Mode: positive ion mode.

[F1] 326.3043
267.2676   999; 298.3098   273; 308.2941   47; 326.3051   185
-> C20H40NO2+; most likely C20H39NO2 as [M+H]+. No structure assigned. Estimated probability 0.74. It comes off at 24.9 min.
Chance of each structure for C20H39NO2 [M+H]+: 0.20 N-(2-oxoethyl)octadecanamide, CCCCCCCCCCCCCCCCCC(=O)NCC=O; 0.80 other
Fragment ions: 326.3051 = C20H40NO2+ precursor; 308.2941 = C20H38NO+ (H2O lost); 298.3098 = C19H40NO+ (CO lost); 267.2676 = C18H35O+ (C2H5NO lost)

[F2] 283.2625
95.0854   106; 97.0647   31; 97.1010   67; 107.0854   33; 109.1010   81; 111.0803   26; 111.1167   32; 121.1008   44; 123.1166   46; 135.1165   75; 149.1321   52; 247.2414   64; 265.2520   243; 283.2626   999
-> C18H35O2+; most likely C18H34O2 as [M+H]+. No structure assigned. Estimated probability 0.85. It comes off at 25.3 min.
Fragment ions: 283.2626 = C18H35O2+ precursor; 265.2520 = C18H33O+ (H2O lost); 247.2414 = C18H31+ (2 H2O lost); 149.1321 = C11H17+; 135.1165 = C10H15+; 123.1166 = C9H15+; 121.1008 = C9H13+; 111.1167 = C8H15+; 111.0803 = C7H11O+; 109.1010 = C8H13+; 107.0854 = C8H11+; 97.1010 = C7H13+; 97.0647 = C6H9O+; 95.0854 = C7H11+

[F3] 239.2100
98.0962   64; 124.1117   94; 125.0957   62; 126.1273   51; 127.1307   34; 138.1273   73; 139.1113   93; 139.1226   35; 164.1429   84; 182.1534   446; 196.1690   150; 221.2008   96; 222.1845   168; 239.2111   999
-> Composition C14H27N2O+; not identified further. Estimated probability 0.95. It comes off at 25.0 min.
Fragment ions: 239.2111 = C14H27N2O+ precursor; 222.1845 = C14H24NO+ (NH3 lost); 221.2008 = C14H25N2+ (H2O lost); 196.1690 = C12H22NO+ (C2H5N lost); 182.1534 = C11H20NO+ (C3H7N lost); 164.1429 = C11H18N+ (C3H9NO lost); 139.1226 = C8H15N2+; 139.1113 = C9H15O+; 138.1273 = C9H16N+; 126.1273 = C8H16N+; 125.0957 = C8H13O+; 124.1117 = C8H14N+; 98.0962 = C6H12N+

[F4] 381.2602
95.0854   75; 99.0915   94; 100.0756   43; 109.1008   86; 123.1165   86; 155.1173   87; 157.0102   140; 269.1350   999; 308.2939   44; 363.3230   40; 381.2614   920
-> C20H38NaO5+; most likely C20H38O5 as [M+Na]+. No structure assigned. Estimated probability 0.93. It comes off at 25.3 min.
Chance of each structure for C20H38O5 [M+Na]+: 0.07 dioctyl 2-hydroxybutanedioate, CCCCCCCCOC(=O)CC(O)C(=O)OCCCCCCCC; 0.04 2-ethylhexyl 2-[2-(2-ethylhexoxy)-2-oxoethoxy]acetate, CCCCC(CC)COC(=O)COCC(=O)OCC(CC)CCCC; 0.89 other
Fragment ions: 381.2614 = C20H38NaO5+ precursor; 269.1350 = C12H22NaO5+; 157.0102 = C4H6NaO5+; 123.1165 = C9H15+; 109.1008 = C8H13+; 95.0854 = C7H11+

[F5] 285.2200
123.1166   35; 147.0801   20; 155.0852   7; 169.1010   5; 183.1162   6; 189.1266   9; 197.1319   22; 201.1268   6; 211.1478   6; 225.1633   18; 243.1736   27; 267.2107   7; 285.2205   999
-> C20H29O+; most likely C20H28O as [M+H]+. No structure assigned. Likely class: Prenol lipids. Estimated probability 0.78. It comes off at 24.7 min.
Chance of each structure for C20H28O [M+H]+: 0.49 7-Dehydroabietanone, CC(C)c1ccc2c(c1)C(=O)CC1C(C)(C)CCCC21C; 0.51 other
Fragment ions: 285.2205 = C20H29O+ precursor; 267.2107 = C20H27+ (H2O lost); 243.1736 = C17H23O+ (C3H6 lost); 225.1633 = C17H21+ (C3H8O lost); 211.1478 = C16H19+ (C4H10O lost); 201.1268 = C14H17O+ (C6H12 lost); 197.1319 = C15H17+ (C5H12O lost); 189.1266 = C13H17O+ (C7H12 lost); 183.1162 = C14H15+; 169.1010 = C13H13+; 155.0852 = C12H11+; 147.0801 = C10H11O+; 123.1166 = C9H15+

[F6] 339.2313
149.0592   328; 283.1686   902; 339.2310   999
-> Composition C23H31O2+; not identified further. Estimated probability 0.96. It comes off at 24.8 min.
Fragment ions: 339.2310 = C23H31O2+ precursor; 283.1686 = C19H23O2+ (C4H8 lost); 149.0592 = C9H9O2+

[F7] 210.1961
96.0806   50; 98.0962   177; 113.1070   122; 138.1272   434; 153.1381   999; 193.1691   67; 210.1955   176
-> C12H24N3+; most likely C12H23N3 as [M+H]+. No structure assigned. Estimated probability 0.85. It comes off at 25.1 min.
Fragment ions: 210.1955 = C12H24N3+ precursor; 193.1691 = C12H21N2+ (NH3 lost); 153.1381 = C9H17N2+ (C3H7N lost); 138.1272 = C9H16N+ (C3H8N2 lost); 113.1070 = C6H13N2+ (C6H11N lost); 98.0962 = C6H12N+; 96.0806 = C6H10N+

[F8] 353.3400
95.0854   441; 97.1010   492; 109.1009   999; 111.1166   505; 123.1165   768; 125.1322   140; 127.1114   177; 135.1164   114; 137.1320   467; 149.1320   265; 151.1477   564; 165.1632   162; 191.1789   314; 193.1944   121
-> C23H45O2+; most likely C23H44O2 as [M+H]+. No structure assigned. Estimated probability 0.93. It comes off at 24.6 min.
Fragment ions: 193.1944 = C14H25+; 191.1789 = C14H23+; 165.1632 = C12H21+; 151.1477 = C11H19+; 149.1320 = C11H17+; 137.1320 = C10H17+; 135.1164 = C10H15+; 127.1114 = C8H15O+; 125.1322 = C9H17+; 123.1165 = C9H15+; 111.1166 = C8H15+; 109.1009 = C8H13+; 97.1010 = C7H13+; 95.0854 = C7H11+

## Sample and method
Organism or sample type: Homo sapiens
Instrument: LTQ Orbitrap Velos
Preparation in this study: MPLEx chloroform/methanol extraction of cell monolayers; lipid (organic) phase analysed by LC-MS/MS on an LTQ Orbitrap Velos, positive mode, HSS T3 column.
Run details: material: primary human airway epithelial cells; method: lipidomics LC-MS/MS positive mode, HSS T3 column, LTQ Orbitrap Velos; time: 12 h; treatment: icMERS-CoV infection
Title: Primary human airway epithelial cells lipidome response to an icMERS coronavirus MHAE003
